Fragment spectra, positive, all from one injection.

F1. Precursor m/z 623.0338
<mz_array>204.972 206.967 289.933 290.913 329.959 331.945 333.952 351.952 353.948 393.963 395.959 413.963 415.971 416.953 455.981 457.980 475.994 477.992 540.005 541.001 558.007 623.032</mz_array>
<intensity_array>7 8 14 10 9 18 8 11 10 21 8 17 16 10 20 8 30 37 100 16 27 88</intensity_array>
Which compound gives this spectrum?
Unknown. RT = 8.3 min

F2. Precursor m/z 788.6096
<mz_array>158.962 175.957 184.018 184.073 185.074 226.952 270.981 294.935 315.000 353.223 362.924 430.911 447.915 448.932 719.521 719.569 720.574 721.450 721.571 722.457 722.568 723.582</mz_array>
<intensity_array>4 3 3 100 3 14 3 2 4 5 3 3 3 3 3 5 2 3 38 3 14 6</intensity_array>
<ion>"" "" "" "C5H15NO4P+" "" "" "" "" "" "" "" "" "" "" "" "" "" "" "C40H82O8P+ (C4H5N lost)" "" "C39H81NO8P+ (C5H6 lost)" ""</ion>
Which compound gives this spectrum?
PC 36:1, C44H86NO8P, [M+H]+; phosphatidylcholine by its class-specific fragments. RT = 10.6 min

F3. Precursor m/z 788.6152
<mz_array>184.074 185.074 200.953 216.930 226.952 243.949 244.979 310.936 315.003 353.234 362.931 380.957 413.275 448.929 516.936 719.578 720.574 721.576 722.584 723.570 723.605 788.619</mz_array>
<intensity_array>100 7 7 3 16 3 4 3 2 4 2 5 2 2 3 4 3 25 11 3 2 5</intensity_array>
<ion>"" "" "" "" "" "" "" "" "" "" "" "" "" "" "" "" "" "C40H82O8P+ (C4H5N lost)" "C43H81NO5P+ (CH6O3 lost)" "" "" "C44H87NO8P+ (precursor)"</ion>
What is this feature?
Fragments are those of a phosphatidylcholine. Mass fits PC 36:1, C44H86NO8P, as [M+H]+. RT = 10.7 min

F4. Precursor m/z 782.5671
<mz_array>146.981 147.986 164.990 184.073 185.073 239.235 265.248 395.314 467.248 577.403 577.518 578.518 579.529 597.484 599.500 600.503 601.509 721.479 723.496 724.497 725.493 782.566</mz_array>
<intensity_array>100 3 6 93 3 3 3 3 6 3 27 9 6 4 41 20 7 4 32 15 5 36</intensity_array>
<ion>"C2H5NaO4P+" "" "" "" "" "" "" "" "" "" "" "" "" "" "" "" "" "" "C39H73NaO8P+ (C3H9N lost)" "" "" "C42H82NNaO8P+ (precursor)"</ion>
Identity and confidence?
Ion formula C42H82NNaO8P+; adduct and structure open. Likely class: Glycerophospholipids. RT = 7.5 min

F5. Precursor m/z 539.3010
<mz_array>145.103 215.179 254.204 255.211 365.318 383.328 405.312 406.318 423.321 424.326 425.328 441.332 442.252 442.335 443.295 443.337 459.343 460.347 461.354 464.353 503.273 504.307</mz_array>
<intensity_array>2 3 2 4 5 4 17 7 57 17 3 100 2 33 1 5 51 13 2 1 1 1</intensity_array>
<ion>"" "" "" "" "" "" "" "" "" "" "" "C27H46NaO3+ (H2O4S lost)" "" "" "" "" "C27H48NaO4+ (SO3 lost)" "" "" "" "" ""</ion>
What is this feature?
Likely formula C27H48O7S ([M+Na]+, ion C27H48NaO7S+). Likely class: Steroids and steroid derivatives. RT = 5.3 min.
Structure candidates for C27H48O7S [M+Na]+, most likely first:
  7% CC(C)C(CCC(C)C1CC(O)C2C3CC(O)C4CC(O)CCC4(C)C3CCC12C)OS(=O)(=O)O
  3% CC(C)C(CCC(C)C1CCC2C3C(O)CC4CC(O)CCC4(C)C3CC(O)C12C)OS(=O)(=O)O (in silico)
  90% other

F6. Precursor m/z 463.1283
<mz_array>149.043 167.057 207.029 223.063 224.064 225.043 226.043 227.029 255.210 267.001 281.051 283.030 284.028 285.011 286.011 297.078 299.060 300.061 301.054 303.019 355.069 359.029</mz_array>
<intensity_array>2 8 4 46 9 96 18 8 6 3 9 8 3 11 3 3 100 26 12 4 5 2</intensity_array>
<ion>"" "" "" "" "" "" "" "" "" "" "" "" "" "" "" "" "" "" "" "C15H6F3N2S+" "" ""</ion>
Annotation?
Ion formula C23H22F3N2O3S+; adduct and structure open. RT = 7.1 min

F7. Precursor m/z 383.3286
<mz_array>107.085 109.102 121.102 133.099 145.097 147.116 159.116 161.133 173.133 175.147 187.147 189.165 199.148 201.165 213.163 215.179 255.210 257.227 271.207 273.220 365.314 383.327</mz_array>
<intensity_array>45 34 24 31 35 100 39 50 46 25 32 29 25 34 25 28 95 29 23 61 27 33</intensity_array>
<ion>"C8H11+" "C8H13+" "C9H13+" "" "" "C11H15+" "C12H15+" "C12H17+" "C13H17+" "C13H19+" "C14H19+" "" "C15H19+" "C15H21+" "C16H21+" "C16H23+" "C19H27+" "C19H29+" "C19H27O+" "C19H29O+" "" "C27H43O+ (precursor)"</ion>
Which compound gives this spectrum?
Ion formula C27H43O+; adduct and structure open. Likely class: Steroids and steroid derivatives. RT = 6.6 min

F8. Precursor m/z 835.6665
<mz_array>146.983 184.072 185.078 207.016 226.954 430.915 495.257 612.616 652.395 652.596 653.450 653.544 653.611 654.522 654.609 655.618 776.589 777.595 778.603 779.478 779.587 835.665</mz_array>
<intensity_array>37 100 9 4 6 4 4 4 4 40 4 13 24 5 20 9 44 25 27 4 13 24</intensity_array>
<ion>"C4H4O4P+" "" "" "" "" "" "" "" "" "" "" "" "" "" "" "" "C44H84NNaO6P+ (C3H9N lost)" "" "C44H86NNaO6P+ (C3H7N lost)" "" "" "C47H93N2NaO6P+ (precursor)"</ion>
Annotation?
Ion formula C47H93N2NaO6P+; adduct and structure open. Likely class: Sphingolipids. RT = 8.3 min

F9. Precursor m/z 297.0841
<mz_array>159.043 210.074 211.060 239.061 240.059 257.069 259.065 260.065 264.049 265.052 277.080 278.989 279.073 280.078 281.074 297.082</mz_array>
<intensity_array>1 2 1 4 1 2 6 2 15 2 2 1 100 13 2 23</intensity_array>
<ion>"" "" "" "C11H9F2N2O2+ (C3H3F lost)" "" "" "" "" "" "" "C14H11F2N2O2+ (HF lost)" "" "C14H10F3N2O+ (H2O lost)" "" "" "C14H12F3N2O2+ (precursor)"</ion>
Best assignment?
Flunixin, C14H11F3N2O2, [M+H]+, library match (level 2). SMILES Cc1c(Nc2ncccc2C(=O)O)cccc1C(F)(F)F. Class: Benzenoids / Benzene and substituted derivatives. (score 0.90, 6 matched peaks). RT = 7.0 min

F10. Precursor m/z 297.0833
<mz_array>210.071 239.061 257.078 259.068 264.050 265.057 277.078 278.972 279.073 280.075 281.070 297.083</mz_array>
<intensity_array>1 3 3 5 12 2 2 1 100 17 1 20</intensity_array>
<ion>"" "C11H9F2N2O2+ (C3H3F lost)" "C13H12F3O2+ (CN2 lost)" "" "" "" "C14H11F2N2O2+ (HF lost)" "" "C14H10F3N2O+ (H2O lost)" "" "" "C14H12F3N2O2+ (precursor)"</ion>
What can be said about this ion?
[M+H]+, C14H11F3N2O2, Cc1c(Nc2ncccc2C(=O)O)cccc1C(F)(F)F, Flunixin [level 2]. Compound class: Benzenoids > Benzene and substituted derivatives. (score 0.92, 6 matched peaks). RT = 7.0 min

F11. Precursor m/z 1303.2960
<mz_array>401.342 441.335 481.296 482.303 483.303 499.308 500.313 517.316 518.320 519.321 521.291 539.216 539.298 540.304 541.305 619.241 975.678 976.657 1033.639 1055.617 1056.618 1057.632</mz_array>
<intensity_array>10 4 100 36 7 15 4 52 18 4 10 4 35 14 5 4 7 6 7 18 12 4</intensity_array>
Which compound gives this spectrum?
Not annotated. RT = 5.3 min

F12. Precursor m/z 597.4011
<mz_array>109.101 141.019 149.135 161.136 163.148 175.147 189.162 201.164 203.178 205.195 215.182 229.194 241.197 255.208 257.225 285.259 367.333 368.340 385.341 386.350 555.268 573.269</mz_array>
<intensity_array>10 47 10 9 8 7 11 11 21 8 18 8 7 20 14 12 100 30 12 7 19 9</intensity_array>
<ion>"C8H13+" "C6H5O4+" "" "" "C12H19+" "C13H19+" "C14H21+" "C15H21+" "C15H23+" "C15H25+" "" "C17H25+" "" "C19H27+" "C19H29+" "C21H33+" "C27H43+" "" "" "" "" ""</ion>
Identity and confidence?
Likely formula C33H56O9 ([M+H]+, ion C33H57O9+). Likely class: Steroids and steroid derivatives. RT = 5.5 min

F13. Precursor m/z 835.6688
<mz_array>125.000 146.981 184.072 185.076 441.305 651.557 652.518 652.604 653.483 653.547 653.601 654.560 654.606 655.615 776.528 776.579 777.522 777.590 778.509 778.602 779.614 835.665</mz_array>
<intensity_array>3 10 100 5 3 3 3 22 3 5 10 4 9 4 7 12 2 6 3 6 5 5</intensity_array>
<ion>"" "" "" "" "" "" "" "" "" "" "" "" "" "" "" "" "" "C43H83N2NaO6P+ (C4H10 lost)" "" "C44H86NNaO6P+ (C3H7N lost)" "" "C47H93N2NaO6P+ (precursor)"</ion>
Annotation?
Ion formula C47H93N2NaO6P+; adduct and structure open. Likely class: Sphingolipids. RT = 7.4 min

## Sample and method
Source given for the study: animalia
Instrument: maXis
Preparation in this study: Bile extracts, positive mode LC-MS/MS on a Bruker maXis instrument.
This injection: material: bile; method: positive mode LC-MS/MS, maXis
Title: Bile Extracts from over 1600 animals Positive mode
